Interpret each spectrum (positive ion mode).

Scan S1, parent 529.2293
strong (>30%): 130.050 [C5H8NO3+]
medium (5-30%): 84.045 [C4H6NO+] 91.054 [C7H7+] 129.066 [C5H9N2O2+] 136.076 [C8H10NO+] 147.077 [C5H11N2O3+] 248.092 [C13H14NO4+] 265.118 [C13H17N2O4+]
weak (<5%): 83.061 101.071 131.054 247.108 [C13H15N2O3+]
Interpretation: Ion formula C26H33N4O8+; adduct and structure open. Class: Carboxylic acids and derivatives. (p = 1.00). It comes off at 1.5 min.
Possible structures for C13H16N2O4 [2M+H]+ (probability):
- Phenylacetylglutamine, NC(=O)CCC(NC(=O)Cc1ccccc1)C(=O)O 30%
- not listed 70%

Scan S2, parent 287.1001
strong (>30%): 287.100 [C13H16N2NaO4+ (precursor)]
medium (5-30%): 85.065 [C5H9O+] 86.097 [C5H12N+] 123.053 [C4H8N2NaO+] 127.050 [C5H7N2O2+] 142.123 151.048 [C5H8N2NaO2+] 152.032 [C5H7NNaO3+] 169.059 [C5H10N2NaO3+] 181.097 [C9H13N2O2+] 240.135 270.074 [C13H13NNaO4+ (loss of NH3)]
weak (<5%): 84.081 [C5H10N+] 99.055 [C4H7N2O+]
Interpretation: [M+Na]+ of C13H16N2O4: Phenylacetylglutamine, NC(=O)CCC(NC(=O)Cc1ccccc1)C(=O)O, or an isomer much like it. Class: Carboxylic acids and derivatives. (p = 0.94). It comes off at 1.5 min.
Possible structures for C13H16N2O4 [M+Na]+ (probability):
- Phenylacetylglutamine, NC(=O)CCC(NC(=O)Cc1ccccc1)C(=O)O 33%
- not listed 67%

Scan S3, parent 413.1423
strong (>30%): 136.062 [C5H6N5+ protonated adenine] 162.041 [C6H4N5O+] 281.099 [C10H13N6O4+]
medium (5-30%): 118.065 120.066 [C4H10NO3+] 208.006 325.064
weak (<5%): 105.034 282.102 343.075
Interpretation: [M+H]+, C15H20N6O8, CC(O)C(NC(=O)Nc1ncnc2c1ncn2C1OC(CO)C(O)C1O)C(=O)O, N6-Threonylcarbamoyladenosine [level 2]. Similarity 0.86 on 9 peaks. It comes off at 1.6 min.

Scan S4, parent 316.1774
strong (>30%): 85.029 [C4H5O2+] 137.060 [C8H9O2+] 316.176 [C15H26NO6+ (precursor)]
medium (5-30%): 60.081 [C3H10N+] 81.070 [C6H9+] 109.065 [C7H9O+] 127.076 [C7H11O2+] 141.055 [C7H9O3+] 144.102 [C7H14NO2+] 155.071 [C8H11O3+] 173.081 [C8H13O4+] 211.097 [C11H15O4+] 239.092 [C12H15O5+ (loss of C3H11NO)] 257.102 [C12H17O6+ (loss of C3H9N)]
Interpretation: [M+H]+ of CAR 8:2;O2, C15H25NO6 (rule-based lipid annotation). Only the carbons, unsaturation and extra oxygens of the chain are known. It comes off at 1.7 min.

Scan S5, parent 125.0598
strong (>30%): 69.070 [C5H9+ (loss of C2O2)] 79.018 [C5H3O+ (loss of C2H6O)] 79.055 [C6H7+ (loss of CH2O2)] 97.065 [C6H9O+ (loss of CO)] 125.060 [C7H9O2+ (precursor)]
medium (5-30%): 55.018 [C3H3O+ (loss of C4H6O)] 55.055 [C4H7+ (loss of C3H2O2)] 69.034 [C4H5O+ (loss of C3H4O)] 81.034 [C5H5O+ (loss of C2H4O)] 81.070 [C6H9+ (loss of CO2)] 84.960 95.013 [C5H3O2+ (loss of C2H6)] 97.029 [C5H5O2+ (loss of C2H4)] 111.044 [C6H7O2+ (loss of CH2)]
Interpretation: Ion formula C7H9O2+; adduct and structure open. (p = 1.00). It comes off at 1.7 min.

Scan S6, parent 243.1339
strong (>30%): 130.050 [C5H8NO3+]
medium (5-30%): 69.070 [C5H9+] 84.045 [C4H6NO+] 85.029 [C4H5O2+] 86.097 [C5H12N+] 97.065 [C6H9O+] 101.071 [C4H9N2O+] 102.092 [C5H12NO+] 114.092 [C6H12NO+] 129.066 [C5H9N2O2+] 147.077 [C5H11N2O3+ (loss of C6H8O)] 197.129 [C10H17N2O2+ (loss of CH2O2)] 226.108 [C11H16NO4+ (loss of NH3)] 243.134 [C11H19N2O4+ (precursor)]
Interpretation: Ion C11H19N2O4+, likely [M+H]+ of C11H18N2O4; structure open. (p = 0.73). It comes off at 1.6 min.

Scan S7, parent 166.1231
strong (>30%): 96.045 [C5H6NO+ (loss of C5H10)] 166.123 [C10H16NO+ (precursor)]
medium (5-30%): 71.086 [C5H11+ (loss of C5H5NO)] 80.050 [C5H6N+ (loss of C5H10O)] 87.044 93.070 [C7H9+ (loss of C3H7NO)] 96.081 [C6H10N+ (loss of C4H6O)] 107.086 [C8H11+ (loss of C2H5NO)] 109.029 120.081 [C8H10N+ (loss of C2H6O)] 121.076 123.092 138.055 139.087
Interpretation: Ion formula C10H16NO+; adduct and structure open. (p = 0.97). It comes off at 1.5 min.

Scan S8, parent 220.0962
strong (>30%): 84.045 [C4H6NO+] 91.054 [C7H7+] 102.055 [C4H8NO2+] 120.081 [C8H10N+] 136.076 [C8H10NO+ (loss of C4H4O2)] 144.081 [C10H10N+ (loss of C2H4O3)]
medium (5-30%): 83.061 105.034 [C7H5O+] 137.079 145.085 146.088 174.091 [C11H12NO+ (loss of CH2O2)] 201.103 220.098 [C12H14NO3+ (precursor)]
Interpretation: Ion formula C12H14NO3+; adduct and structure open. (p = 0.99). It comes off at 1.7 min.

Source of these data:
Sample origin: Homo sapiens
Instrument: Q Exactive
This injection: material: urine; clinical group: healthy; extract: methanol; method: C18 positive ESI, Q Exactive
Data set: Amerindians UrbanizationGradient
